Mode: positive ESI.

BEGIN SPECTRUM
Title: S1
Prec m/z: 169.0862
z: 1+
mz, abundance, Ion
70.0655, 7, 
81.0702, 30, C6H9+ (C3H4O3 lost)
109.0651, 100, C7H9O+ (C2H4O2 lost)
111.0442, 33, C6H7O2+ (C3H6O lost)
123.0807, 46, C8H11O+ (CH2O2 lost)
127.0758, 8, C7H11O2+ (C2H2O lost)
141.1027, 25, 
151.0757, 9, C9H11O2+ (H2O lost)
152.1074, 15, 
169.0868, 9, precursor
END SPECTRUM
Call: Likely formula C9H12O3 ([M+H]+, ion C9H13O3+). Estimated probability 0.92. It comes off at 107 s.
Possible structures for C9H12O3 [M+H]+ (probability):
  3-methyl-2-(3-oxobutyl)-2H-furan-5-one, CC(=O)CCC1OC(=O)C=C1C, p=0.40
  3,5-dimethyl-5-(2-oxopropyl)furan-2-one, CC(=O)CC1(C)C=C(C)C(=O)O1, p=0.10
  CC(=O)CCC1=C(C)COC1=O (in silico), p=0.05
  not listed, p=0.45

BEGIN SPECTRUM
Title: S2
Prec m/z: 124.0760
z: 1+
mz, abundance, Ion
63.9304, 1, 
68.0499, 2, C4H6N+ (C3H4O lost)
79.0543, 2, C6H7+ (CH3NO lost)
81.0702, 2, C6H9+ (HNCO lost)
82.0290, 2, C4H4NO+ (C3H6 lost)
83.0371, 2, 
95.0851, 1, 
96.0444, 3, C5H6NO+ (C2H4 lost)
96.0809, 13, C6H10N+ (CO lost)
124.0760, 100, precursor
END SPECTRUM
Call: Ion formula C7H10NO+; adduct and structure open. Estimated probability 1.00. It comes off at 107 s.
Possible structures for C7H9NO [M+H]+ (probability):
  N-prop-2-enylfuran-2-amine, C=CCNc1ccco1, p=0.07
  2-prop-2-enoxy-1H-pyrrole, C=CCOc1ccc[nH]1, p=0.07
  1-prop-2-enoxypyrrole, C=CCOn1cccc1, p=0.04
  not listed, p=0.82

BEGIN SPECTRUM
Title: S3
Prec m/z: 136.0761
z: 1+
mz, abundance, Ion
91.0544, 100, C7H7+ (CH3NO lost)
92.0580, 1, 
94.0653, 2, 
110.0607, 2, 
118.0656, 2, 
136.0762, 50, precursor
END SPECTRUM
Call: Ion formula C8H10NO+; adduct and structure open. Estimated probability 1.00. It comes off at 107 s.

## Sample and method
Species: Homo sapiens
Mass spectrometer: Q Exactive
Run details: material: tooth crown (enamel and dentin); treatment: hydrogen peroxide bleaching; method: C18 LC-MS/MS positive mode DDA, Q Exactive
Study: phase 3 300 human teeth samples
